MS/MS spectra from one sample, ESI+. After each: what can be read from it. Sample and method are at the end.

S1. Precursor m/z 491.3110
S (> 30 %): m/z 84.0810 [C5H10N+]	130.0864 [C6H12NO2+]	255.1708 [C13H23N2O3+]	473.3015 [C27H41N2O5+ loss of H2O]
M (10–30 %): m/z 82.0654 [C5H8N+]	100.1123 [C6H14N+]	104.1072 [C5H14NO+]	128.0707 [C6H10NO2+]	128.1070 [C7H14NO+]	166.1593 [C11H20N+]	183.1857 [C11H23N2+]	327.1955 [C21H27O3+]	405.2379 [C22H33N2O5+ loss of C5H10O]	455.2929	491.3111 [C27H43N2O6+ precursor]
W (≤ 10 %): m/z 58.0657	69.0704 [C5H9+]	81.0701	86.0965 [C5H12N+]	114.1280	119.0864	133.1010	147.1157	159.1177	173.1327	192.1386 [C12H18NO+]	201.1277 [C14H17O+]	259.1336 [C16H19O3+]	304.1541 [C17H22NO4+]	389.2050	404.2299	410.2714	417.2378	474.3049
Assignment: Ion formula probably C27H43N2O6+. (p = 0.77). RT 4.6 min.

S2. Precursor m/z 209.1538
S (> 30 %): m/z 81.0701 [C6H9+]	93.0700 [C7H9+]	95.0856 [C7H11+]	107.0857 [C8H11+]	121.0650 [C8H9O+ loss of C5H12O]	131.0854 [C10H11+ loss of C3H10O2]	147.1170 [C11H15+ loss of C2H6O2]	149.1328 [C11H17+ loss of C2H4O2]	173.1324 [C13H17+ loss of 2 H2O]	191.1434 [C13H19O+ loss of H2O]	209.1541 [C13H21O2+ precursor]
M (10–30 %): m/z 67.0546 [C5H7+]	79.0543 [C6H7+]	85.0651 [C5H9O+]	91.0542 [C7H7+]	97.0651 [C6H9O+]	105.0698 [C8H9+]	106.0413 [C7H6O+•]	109.1010 [C8H13+]	121.1015 [C9H13+ loss of C4H8O2]	133.1013 [C10H13+ loss of C3H8O2]	135.1170 [C10H15+ loss of C3H6O2]	145.1019 [C11H13+ loss of C2H8O2]	149.0597	163.1112 [C11H15O+ loss of C2H6O]	163.1486 [C12H19+ loss of CH2O2]	167.0857	179.0853	181.1010	194.1095
W (≤ 10 %): m/z 93.0338 [C6H5O+]	149.0962 [C10H13O+ loss of C3H8O]
Assignment: Ion formula C13H21O2+; adduct and structure open. (p = 1.00). RT 4.6 min.
Possible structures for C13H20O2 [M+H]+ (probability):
  CC(=O)C=CC12OC1(C)CCCC2(C)C: 11%
  3,3,5-trimethyl-4-[(E)-3-oxobut-1-enyl]cyclohexan-1-one, CC(=O)C=CC1C(C)CC(=O)CC1(C)C: 3%
  other: 86%

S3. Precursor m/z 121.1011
S (> 30 %): m/z 79.0545 [C6H7+ loss of C3H6]	93.0701 [C7H9+ loss of C2H4]	105.0701 [C8H9+ loss of CH4]	121.1013 [C9H13+ precursor]
M (10–30 %): m/z 91.0544 [C7H7+ loss of C2H6]	103.0544
W (≤ 10 %): m/z 53.0392 [C4H5+ loss of C5H8]	55.0548	67.0547 [C5H7+ loss of C4H6]	119.0860
Assignment: Ion formula C9H13+; adduct and structure open. (p = 1.00). RT 4.7 min.

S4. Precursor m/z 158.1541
S (> 30 %): m/z 102.0915 [C5H12NO+ loss of C4H8]	158.1542 [C9H20NO+ precursor]
M (10–30 %): m/z 57.0704 [C4H9+]
W (≤ 10 %): m/z 116.1074	117.0701	131.0856	144.0942
Assignment: Likely formula C9H19NO ([M+H]+, ion C9H20NO+). (p = 0.98). RT 4.6 min.

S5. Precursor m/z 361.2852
S (> 30 %): m/z 72.0812 [C4H10N+]	344.2589 [C22H34NO2+ loss of NH3]	361.2858 [C22H37N2O2+ precursor]
M (10–30 %): m/z 67.0547 [C5H7+]	69.0703 [C5H9+]	81.0702 [C6H9+]	109.1016 [C8H13+]	123.1168 [C9H15+]	147.0807 [C10H11O+]	151.0758 [C9H11O2+]	163.0755 [C10H11O2+]	175.0758 [C11H11O2+]	227.1803 [C17H23+]	236.1292	245.1905 [C17H25O+]	273.1849 [C18H25O2+ loss of C4H12N2]	290.2115 [C18H28NO2+ loss of C4H9N]
W (≤ 10 %): m/z 55.0547 [C4H7+]	95.0857 [C7H11+]	131.0856 [C10H11+]	132.0478	135.0805 [C9H11O+]	149.0750	149.1325 [C11H17+]	157.1012 [C12H13+]	161.0965 [C11H13O+]	167.1426 [C11H19O+]	171.1171 [C13H15+]	175.1122 [C12H15O+]	176.1072 [C11H14NO+]	185.0963 [C13H13O+]	189.0909 [C12H13O2+]	189.1285 [C13H17O+]	194.1175 [C11H16NO2+]	206.1176 [C12H16NO2+]	255.1741
Assignment: Ion formula C22H37N2O2+; adduct and structure open. (p = 0.99). RT 4.6 min.

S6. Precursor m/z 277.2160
S (> 30 %): m/z 81.0702 [C6H9+]	93.0700 [C7H9+]	107.0857 [C8H11+]	121.1013 [C9H13+]	135.1171 [C10H15+]	277.2169 [C18H29O2+ precursor]
M (10–30 %): m/z 67.0547 [C5H7+]	79.0545 [C6H7+]	95.0859 [C7H11+]	105.0699 [C8H9+]	109.1014 [C8H13+]	119.0858 [C9H11+]	133.1016 [C10H13+]	147.1175 [C11H15+]	149.1331 [C11H17+]	259.2061 [C18H27O+ loss of H2O]
W (≤ 10 %): m/z 55.0548 [C4H7+]	69.0702 [C5H9+]	83.0857 [C6H11+]	91.0541 [C7H7+]	97.1011 [C7H13+]	131.0854 [C10H11+]	136.1208	145.1011 [C11H13+]	149.0964 [C10H13O+]	150.1368	157.1015	159.1166 [C12H15+]	161.1331 [C12H17+]	163.1116 [C11H15O+]	163.1483 [C12H19+]	175.1485 [C13H19+]	198.0855	217.1955 [C16H25+ loss of C2H4O2]	241.1948 [C18H25+ loss of 2 H2O]	256.2607
Assignment: Ion formula C18H29O2+; adduct and structure open. (p = 1.00). RT 4.7 min.

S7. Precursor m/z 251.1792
S (> 30 %): m/z 195.1170 [C15H15+ loss of C4H8]	251.1805 [C19H23+ precursor]
M (10–30 %): m/z 81.0702 [C6H9+]	95.0856 [C7H11+]	109.1012 [C8H13+]
W (≤ 10 %): m/z 55.0547 [C4H7+]	63.9543	67.0547 [C5H7+]	69.0702 [C5H9+]	69.8873	79.0549 [C6H7+]	79.9076	93.0701 [C7H9+]	107.0857 [C8H11+]	121.1015 [C9H13+]	126.0220	135.1168 [C10H15+]	159.1168 [C12H15+ loss of C7H8]	181.1021 [C14H13+ loss of C5H10]	209.1333 [C16H17+ loss of C3H6]	210.1383	223.1480 [C17H19+ loss of C2H4]	233.1164	239.7500
Assignment: Ion formula C19H23+; adduct and structure open. (p = 0.98). RT 4.6 min.

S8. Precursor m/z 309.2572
S (> 30 %): m/z 309.2573 [C23H33+ precursor]
M (10–30 %): m/z 159.1171 [C12H15+]	161.1327 [C12H17+]	199.1483 [C15H19+]
W (≤ 10 %): m/z 79.0542 [C6H7+]	81.0701 [C6H9+]	83.0856 [C6H11+]	93.0701 [C7H9+]	95.0856 [C7H11+]	105.0698 [C8H9+]	107.0858 [C8H11+]	109.1013 [C8H13+]	119.0856 [C9H11+]	121.1014 [C9H13+]	131.0856 [C10H11+]	133.1012 [C10H13+]	135.1167 [C10H15+]	145.1015 [C11H13+]	147.1171 [C11H15+]	149.1326 [C11H17+]	157.1011 [C12H13+]	163.1485 [C12H19+]	171.1177 [C13H15+]	173.1327 [C13H17+]	175.1484 [C13H19+]	185.1327 [C14H17+]	187.1485 [C14H19+]	201.1645 [C15H21+]	213.1642 [C16H21+ loss of C7H12]	215.1798 [C16H23+ loss of C7H10]	227.1790 [C17H23+ loss of C6H10]	239.1799 [C18H23+ loss of C5H10]	253.1959 [C19H25+ loss of C4H8]	263.0814	267.2109 [C20H27+ loss of C3H6]	291.2104
Assignment: Ion formula C23H33+; adduct and structure open. Another ion of the same compound would help confirm this. (p = 0.98). RT 4.5 min.

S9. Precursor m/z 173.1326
S (> 30 %): m/z 131.0857 [C10H11+ loss of C3H6]	173.1328 [C13H17+ precursor]
M (10–30 %): m/z 145.1015 [C11H13+ loss of C2H4]
W (≤ 10 %): m/z 67.0547 [C5H7+]	81.0702 [C6H9+ loss of C7H8]	91.0544 [C7H7+ loss of C6H10]	105.0703 [C8H9+ loss of C5H8]	117.0699 [C9H9+ loss of C4H8]	119.0855 [C9H11+ loss of C4H6]	129.0699	143.0857	145.0650	158.1095 [C12H14+•]
Assignment: Ion formula C13H17+; adduct and structure open. (p = 1.00). RT 4.7 min.

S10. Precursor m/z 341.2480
S (> 30 %): m/z 341.2481 [C23H33O2+ precursor]
M (10–30 %): m/z 107.0858 [C8H11+]	159.1172 [C12H15+]	171.1172 [C13H15+]	213.1636 [C16H21+]	281.2265 [C21H29+ loss of C2H4O2]	323.2355
W (≤ 10 %): m/z 81.0701 [C6H9+]	93.0699 [C7H9+]	95.0856 [C7H11+]	105.0702 [C8H9+]	109.1014 [C8H13+]	119.0855 [C9H11+]	121.1012 [C9H13+]	131.0859 [C10H11+]	133.1014 [C10H13+]	135.1164 [C10H15+]	145.1013 [C11H13+]	147.1169 [C11H15+]	157.1013 [C12H13+]	161.1326 [C12H17+]	169.1018 [C13H13+]	173.1326 [C13H17+]	175.1482 [C13H19+]	185.1326 [C14H17+]	187.1486 [C14H19+]	195.1174 [C15H15+]	197.1328 [C15H17+]	199.1481 [C15H19+]	213.1273 [C15H17O+]	231.1380 [C15H19O2+]	239.1801 [C18H23+]	241.1601	279.2113 [C21H27+ loss of C2H6O2]	300.1957	305.2250
Assignment: Likely formula C23H36O4 ([M+H-2H2O]+, ion C23H33O2+). Class: Steroids and steroid derivatives. (p = 0.84). RT 4.6 min.
Possible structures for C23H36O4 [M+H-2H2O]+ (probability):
  CC(CC(=O)O)C1CCC2C3C=CC4CC(O)CCC4(C)C3CC(O)C12C: 8%
  CC(CC(=O)O)C1C=CC2C3C(O)CC4CC(O)CCC4(C)C3CCC12C (in silico): 3%
  other: 89%

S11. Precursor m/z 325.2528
S (> 30 %): m/z 307.2413 [C23H31+ loss of H2O]	325.2524 [C23H33O+ precursor]
M (10–30 %): m/z 81.0702 [C6H9+]	95.0856 [C7H11+]	107.0854 [C8H11+]	109.1013 [C8H13+]	133.1014 [C10H13+]	145.1015 [C11H13+]	147.1173 [C11H15+]	159.1173 [C12H15+]	161.1323 [C12H17+]	199.1485 [C15H19+]	202.0843	215.1433 [C15H19O+]
W (≤ 10 %): m/z 67.0547 [C5H7+]	93.0701 [C7H9+]	105.0701 [C8H9+]	119.0859 [C9H11+]	121.1017 [C9H13+]	125.0963 [C8H13O+]	135.1170 [C10H15+]	143.0861 [C11H11+]	146.0579	149.1328 [C11H17+]	157.1007 [C12H13+]	175.1482 [C13H19+]	177.1280 [C12H17O+]	185.1330 [C14H17+]	197.1332 [C15H17+]	201.1648 [C15H21+]	211.1487 [C16H19+]	213.1641 [C16H21+]	225.1647 [C17H21+]	229.1585 [C16H21O+ loss of C7H12]	267.2113 [C20H27+ loss of C3H6O]	307.2069
Assignment: Ion formula C23H33O+; adduct and structure open. (p = 0.98). RT 4.7 min.
Possible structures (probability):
  CC12CCC(O)CC1=CCC1C2CCC2(C)C1CC1CCCC(=O)C12 as [M+H-H2O]+: 6%
  CC12CCC(O)CC1CCC1C2CCC23CC4CC4C(=O)C2CCC13 as [M+H-H2O]+: 5%
  CC12CCC3C(C(=O)CC4CC(O)CCC43C)C1CCC2CCCC=O as [M+H-2H2O]+: 3%
  other: 86%

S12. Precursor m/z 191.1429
S (> 30 %): m/z 173.1329 [C13H17+ loss of H2O]	191.1433 [C13H19O+ precursor]
M (10–30 %): m/z 93.0700 [C7H9+ loss of C6H10O]	107.0857 [C8H11+ loss of C5H8O]	121.1015 [C9H13+ loss of C4H6O]	131.0859 [C10H11+ loss of C3H8O]	145.1017 [C11H13+ loss of C2H6O]	147.1174 [C11H15+ loss of C2H4O]
W (≤ 10 %): m/z 55.0548	67.0547 [C5H7+]	79.0544 [C6H7+]	81.0701 [C6H9+]	85.0651 [C5H9O+]	91.0542 [C7H7+]	95.0855 [C7H11+ loss of C6H8O]	97.0648 [C6H9O+ loss of C7H10]	105.0701 [C8H9+ loss of C5H10O]	109.1018 [C8H13+ loss of C5H6O]	113.0807	117.0701 [C9H9+ loss of C4H10O]	119.0857 [C9H11+ loss of C4H8O]	121.0649 [C8H9O+ loss of C5H10]	129.0701 [C10H9+ loss of C3H10O]	131.0495	133.1013 [C10H13+ loss of C3H6O]	135.0804 [C9H11O+ loss of C4H8]	135.1171 [C10H15+ loss of C3H4O]	143.0867	149.0964 [C10H13O+ loss of C3H6]	149.1326 [C11H17+ loss of C2H2O]	163.0755	163.1125 [C11H15O+ loss of C2H4]	163.1483 [C12H19+ loss of CO]	168.8228	173.0968	176.0834
Assignment: Ion formula C13H19O+; adduct and structure open. (p = 1.00). RT 4.6 min.

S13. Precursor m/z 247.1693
S (> 30 %): m/z 105.0702 [C8H9+]	119.0856 [C9H11+]	145.1014 [C11H13+]	187.1485 [C14H19+ loss of C2H4O2]	215.1198	224.1251	247.1695 [C16H23O2+ precursor]
M (10–30 %): m/z 55.0548 [C4H7+]	81.0702 [C6H9+]	91.0543 [C7H7+]	93.0701 [C7H9+]	95.0856 [C7H11+]	107.0858 [C8H11+]	121.1014 [C9H13+]	124.0871	131.0856 [C10H11+]	133.1010 [C10H13+]	147.1168 [C11H15+]	159.1168 [C12H15+ loss of C4H8O2]	169.1013 [C13H13+ loss of C3H10O2]	173.1326 [C13H17+ loss of C3H6O2]	201.1639 [C15H21+ loss of CH2O2]	206.1148	211.1487 [C16H19+ loss of 2 H2O]	229.1587 [C16H21O+ loss of H2O]	233.1299
W (≤ 10 %): m/z 67.0546 [C5H7+]	79.0544 [C6H7+]	83.0492 [C5H7O+]	101.0595 [C5H9O2+]	157.1019 [C12H13+ loss of C4H10O2]	161.0956 [C11H13O+ loss of C5H10O]	185.1330 [C14H17+ loss of C2H6O2]	187.1114 [C13H15O+ loss of C3H8O]	191.1077 [C12H15O2+ loss of C4H8]	200.1145
Assignment: Ion formula C16H23O2+; adduct and structure open. (p = 0.98). RT 4.5 min.

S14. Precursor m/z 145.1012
S (> 30 %): m/z 145.1014 [C11H13+ precursor]
M (10–30 %): m/z 105.0701 [C8H9+ loss of C3H4]	117.0700 [C9H9+ loss of C2H4]
W (≤ 10 %): m/z 67.0548 [C5H7+ loss of C6H6]	91.0543 [C7H7+ loss of C4H6]	103.0545 [C8H7+ loss of C3H6]	115.0544 [C9H7+ loss of C2H6]	116.0622	118.0732	121.9663	122.0191	128.0625	129.0704 [C10H9+ loss of CH4]	130.0782 [C10H10+•]	143.0858
Assignment: Ion formula C11H13+; adduct and structure open. (p = 1.00). RT 4.5 min.

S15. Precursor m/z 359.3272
S (> 30 %): m/z 72.0812 [C4H10N+]	324.2898 [C20H38NO2+ loss of H2O + NH3]	341.3173 [C20H41N2O2+ loss of H2O]	359.3273 [C20H43N2O3+ precursor]
M (10–30 %): m/z 81.0700 [C6H9+]	95.0859 [C7H11+]
W (≤ 10 %): m/z 83.0859	109.1012	325.2915	342.3236
Assignment: Likely formula C20H42N2O3 ([M+H]+, ion C20H43N2O3+). (p = 0.85). RT 4.7 min.
Possible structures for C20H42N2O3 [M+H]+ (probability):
  NCCCCNC(=O)CCCCCCCCC(O)CCCCCCO (in silico): 8%
  NCCCCNC(=O)CCCCCCCC(O)CCCCCCCO (in silico): 7%
  other: 85%

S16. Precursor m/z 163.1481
S (> 30 %): m/z 81.0702 [C6H9+ loss of C6H10]	93.0701 [C7H9+ loss of C5H10]	107.0857 [C8H11+ loss of C4H8]	121.1013 [C9H13+ loss of C3H6]	163.1484 [C12H19+ precursor]
M (10–30 %): m/z 79.0546 [C6H7+ loss of C6H12]	95.0857 [C7H11+ loss of C5H8]	113.9635	131.0494	135.1171 [C10H15+ loss of C2H4]	145.1016
W (≤ 10 %): m/z 55.0549	67.0546 [C5H7+ loss of C7H12]	69.0704 [C5H9+ loss of C7H10]	72.9375	83.0859 [C6H11+ loss of C6H8]	91.0542	103.0547	105.0701 [C8H9+ loss of C4H10]	107.0493	117.0699	119.0854 [C9H11+ loss of C3H8]	121.0644	131.9744	145.0653
Assignment: Ion formula C12H19+; adduct and structure open. (p = 0.99). RT 4.6 min.

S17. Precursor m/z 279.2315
S (> 30 %): m/z 67.0547 [C5H7+]	81.0701 [C6H9+]	95.0857 [C7H11+]	109.1014 [C8H13+]	279.2321 [C18H31O2+ precursor]
M (10–30 %): m/z 69.0702 [C5H9+]	79.0544 [C6H7+]	85.1013 [C6H13+]	93.0701 [C7H9+]	107.0858 [C8H11+]	113.0963 [C7H13O+]	121.1013 [C9H13+]	123.1170 [C9H15+]	133.1014 [C10H13+]	135.1170 [C10H15+]	137.1327 [C10H17+]	147.1171 [C11H15+]	149.1327 [C11H17+]	173.1327	261.2211 [C18H29O+ loss of H2O]
W (≤ 10 %): m/z 55.0548 [C4H7+]	57.0704 [C4H9+]	71.0858 [C5H11+]	83.0857 [C6H11+]	91.0545 [C7H7+]	97.1014 [C7H13+]	119.0858 [C9H11+]	131.0857 [C10H11+]	145.1015 [C11H13+]	149.0965 [C10H13O+]	151.1487 [C11H19+]	163.1120 [C11H15O+]	163.1487 [C12H19+]	167.1427 [C11H19O+]	209.1543 [C13H21O2+ loss of C5H10]	243.2105 [C18H27+ loss of 2 H2O]
Assignment: Ion formula C18H31O2+; adduct and structure open. (p = 1.00). RT 4.6 min.

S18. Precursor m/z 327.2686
S (> 30 %): m/z 309.2575 [C23H33+ loss of H2O]	327.2682 [C23H35O+ precursor]
M (10–30 %): m/z 81.0701 [C6H9+]	95.0856 [C7H11+]	109.1013 [C8H13+]	119.0853 [C9H11+]	121.1013 [C9H13+]	133.1014 [C10H13+]	135.1171 [C10H15+]	145.1016 [C11H13+]	147.1170 [C11H15+]	149.1326 [C11H17+]	159.1172 [C12H15+]	161.1326 [C12H17+]	185.1323 [C14H17+]	199.1491 [C15H19+]	213.1640 [C16H21+]
W (≤ 10 %): m/z 67.0547 [C5H7+]	93.0700 [C7H9+]	97.1011	105.0700 [C8H9+]	107.0858 [C8H11+]	111.0804	123.0806	131.0854 [C10H11+]	163.1484 [C12H19+]	171.1172 [C13H15+]	173.1327 [C13H17+]	175.1484 [C13H19+]	187.1477 [C14H19+]	201.1636 [C15H21+]	203.1798 [C15H23+]	217.1586 [C15H21O+]	229.1950 [C17H25+ loss of C6H10O]	231.1739 [C16H23O+ loss of C7H12]	309.2228
Assignment: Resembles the [M+H-2H2O]+ spectrum of Lithocholic acid (CC(CCC(=O)O)C1CCC2C3CCC4CC(O)CCC4(C)C3CCC12C, m/z 341.2839); the precursor differs by -CH2. That gives C23H35O+. The formula is firmer than the structure. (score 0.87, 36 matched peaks). RT 4.5 min.

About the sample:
Organism: Mus musculus
Instrument: Q Exactive
Preparation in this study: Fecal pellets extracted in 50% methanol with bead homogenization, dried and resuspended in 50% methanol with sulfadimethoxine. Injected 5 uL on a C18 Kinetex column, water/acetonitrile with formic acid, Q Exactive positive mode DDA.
Time: day 62
Latitude and longitude as deposited: 40.10 N, 107.25 W
Treatment: vehicle (borate-buffered saline)
Strain: C57BL/6N
Social defeat: SHC
Method: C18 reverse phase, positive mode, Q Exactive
Setting: chronic disruption of rhythms
Material: feces
Study: ONR Primary - Stool
